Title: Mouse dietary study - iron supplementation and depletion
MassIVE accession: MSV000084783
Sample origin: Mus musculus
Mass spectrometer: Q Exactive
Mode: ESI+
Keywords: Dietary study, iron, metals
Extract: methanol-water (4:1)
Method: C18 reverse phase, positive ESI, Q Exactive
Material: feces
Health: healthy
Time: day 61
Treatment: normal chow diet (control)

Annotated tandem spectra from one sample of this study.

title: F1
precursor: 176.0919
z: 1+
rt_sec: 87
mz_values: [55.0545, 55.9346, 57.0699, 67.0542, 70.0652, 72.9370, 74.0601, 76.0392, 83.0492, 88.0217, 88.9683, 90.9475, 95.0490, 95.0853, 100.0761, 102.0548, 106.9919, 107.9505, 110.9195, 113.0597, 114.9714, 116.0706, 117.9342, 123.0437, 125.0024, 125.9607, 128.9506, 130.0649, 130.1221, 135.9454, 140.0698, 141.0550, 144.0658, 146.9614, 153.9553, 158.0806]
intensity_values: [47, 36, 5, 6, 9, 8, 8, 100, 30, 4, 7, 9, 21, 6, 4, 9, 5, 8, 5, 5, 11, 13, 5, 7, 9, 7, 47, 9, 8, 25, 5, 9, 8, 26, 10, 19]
assignment: ["C4H7+", null, "C4H9+", "C5H7+", "C4H8N+", null, "C3H8NO+", "C2H6NO2+", "C5H7O+ (loss of C2H7NO3)", null, null, null, "C6H7O+ (loss of CH7NO3)", null, "C5H10NO+ (loss of C2H4O3)", "C4H8NO2+ (loss of C3H6O2)", null, null, null, "C6H9O2+ (loss of CH5NO2)", null, "C5H10NO2+ (loss of C2H4O2)", null, "C7H7O2+ (loss of 2 H2O + NH3)", null, null, null, null, null, null, "C7H10NO2+ (loss of 2 H2O)", "C7H9O3+ (loss of H2O + NH3)", "C6H10NO3+ (loss of CH4O)", null, null, "C7H12NO3+ (loss of H2O)"]
Assignment: Ion C7H14NO4+, likely [M+H]+ of C7H13NO4; structure open. Estimated probability 0.96.

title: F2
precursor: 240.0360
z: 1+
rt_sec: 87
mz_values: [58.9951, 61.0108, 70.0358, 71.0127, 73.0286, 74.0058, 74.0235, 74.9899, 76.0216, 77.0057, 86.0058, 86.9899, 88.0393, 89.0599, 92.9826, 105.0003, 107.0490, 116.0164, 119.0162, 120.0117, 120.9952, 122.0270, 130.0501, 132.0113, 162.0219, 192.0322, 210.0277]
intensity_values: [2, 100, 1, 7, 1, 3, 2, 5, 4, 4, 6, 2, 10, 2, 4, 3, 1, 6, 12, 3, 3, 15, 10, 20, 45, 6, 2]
assignment: [null, "C2H5S+", null, "C3H3O2+", null, null, null, "C2H3OS+", "C2H6NS+", null, "C3H4NS+", null, "C3H6NO2+", null, null, null, null, "C4H6NOS+", "C4H7O2S+", null, null, "C3H8NO2S+", "C5H8NO3+", "C4H6NO2S+", "C5H8NO3S+ (loss of C2H6OS)", "C6H10NO4S+ (loss of CH4S)", null]
Assignment: Best ion formula, uncertain: C7H14NO4S2+. Estimated probability 0.86.

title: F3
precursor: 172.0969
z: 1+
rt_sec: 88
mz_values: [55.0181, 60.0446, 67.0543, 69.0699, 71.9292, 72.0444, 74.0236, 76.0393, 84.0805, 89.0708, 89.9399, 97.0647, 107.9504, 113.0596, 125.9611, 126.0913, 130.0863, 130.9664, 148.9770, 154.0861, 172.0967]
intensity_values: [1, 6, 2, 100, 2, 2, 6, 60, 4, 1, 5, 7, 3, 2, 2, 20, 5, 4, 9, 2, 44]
assignment: [null, null, "C5H7+", "C5H9+", null, null, "C2H4NO2+ (loss of C6H10O)", "C2H6NO2+ (loss of C6H8O)", "C5H10N+ (loss of C3H4O3)", null, null, "C6H9O+ (loss of C2H5NO2)", null, null, null, "C7H12NO+ (loss of CH2O2)", "C6H12NO2+ (loss of C2H2O)", null, null, "C8H12NO2+ (loss of H2O)", "C8H14NO3+ precursor"]
Assignment: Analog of 3,4,5,6-Tetrahydrohippuric acid (O=C(O)C=NC(=O)C1CCCCC1); mass difference -12.0000, -C. That gives C8H13NO3 ([M+H]+). The link is tentative.

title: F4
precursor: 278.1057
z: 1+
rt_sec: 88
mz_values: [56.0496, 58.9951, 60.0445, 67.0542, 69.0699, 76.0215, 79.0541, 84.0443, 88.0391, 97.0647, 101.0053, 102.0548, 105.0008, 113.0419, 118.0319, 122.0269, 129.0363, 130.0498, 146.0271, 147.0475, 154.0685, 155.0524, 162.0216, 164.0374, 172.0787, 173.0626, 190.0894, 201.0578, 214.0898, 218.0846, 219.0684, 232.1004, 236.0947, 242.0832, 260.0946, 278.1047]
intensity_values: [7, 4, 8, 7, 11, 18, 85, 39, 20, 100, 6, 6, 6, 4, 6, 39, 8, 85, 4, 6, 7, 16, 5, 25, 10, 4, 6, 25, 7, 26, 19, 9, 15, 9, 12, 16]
assignment: ["C3H6N+", "C2H3S+", "C2H6NO+", "C5H7+", "C5H9+", "C2H6NS+", "C6H7+", "C4H6NO+", "C3H6NO2+", "C6H9O+", "C4H5OS+", "C4H8NO2+", "C3H5O2S+", "C6H9S+", "C4H8NOS+", "C3H8NO2S+", "C6H9OS+", "C5H8NO3+", null, "C6H11O2S+", "C8H12NS+", "C8H11OS+", "C5H8NO3S+", "C5H10NO3S+", "C8H14NOS+", "C8H13O2S+", "C8H16NO2S+ (loss of C3H4O3)", "C9H13O3S+ (loss of C2H7NO2)", "C10H16NO2S+ (loss of CH2O2 + H2O)", "C9H16NO3S+ (loss of C2H4O2)", "C9H15O4S+ (loss of C2H5NO)", "C10H18NO3S+ (loss of CH2O2)", "C9H18NO4S+ (loss of C2H2O)", null, "C11H18NO4S+ (loss of H2O)", "C11H20NO5S+ precursor"]
Assignment: Composition C11H20NO5S+; not identified further. Estimated probability 1.00.

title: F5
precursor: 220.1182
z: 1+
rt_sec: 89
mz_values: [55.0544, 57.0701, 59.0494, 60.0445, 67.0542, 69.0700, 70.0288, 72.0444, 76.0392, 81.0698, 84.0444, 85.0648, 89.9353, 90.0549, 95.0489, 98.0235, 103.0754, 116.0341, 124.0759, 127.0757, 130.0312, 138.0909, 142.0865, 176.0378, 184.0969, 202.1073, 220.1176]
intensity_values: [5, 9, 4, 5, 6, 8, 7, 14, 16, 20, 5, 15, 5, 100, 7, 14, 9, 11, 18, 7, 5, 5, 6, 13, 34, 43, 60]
assignment: [null, "C4H9+", "C3H7O+", null, "C5H7+", "C5H9+", "C3H4NO+", "C3H6NO+", null, null, null, "C5H9O+", null, "C3H8NO2+", "C6H7O+", "C4H4NO2+", "C5H11O2+", "C4H6NO3+", "C7H10NO+ (loss of C2H8O4)", null, null, null, "C7H12NO2+ (loss of C2H6O3)", null, "C9H14NO3+ (loss of 2 H2O)", "C9H16NO4+ (loss of H2O)", "C9H18NO5+ precursor"]
Assignment: C9H17NO5, [M+H]+: pantothenic acid or an isomer (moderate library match). CC(C)(CO)C(O)C(=O)NCCC(=O)O
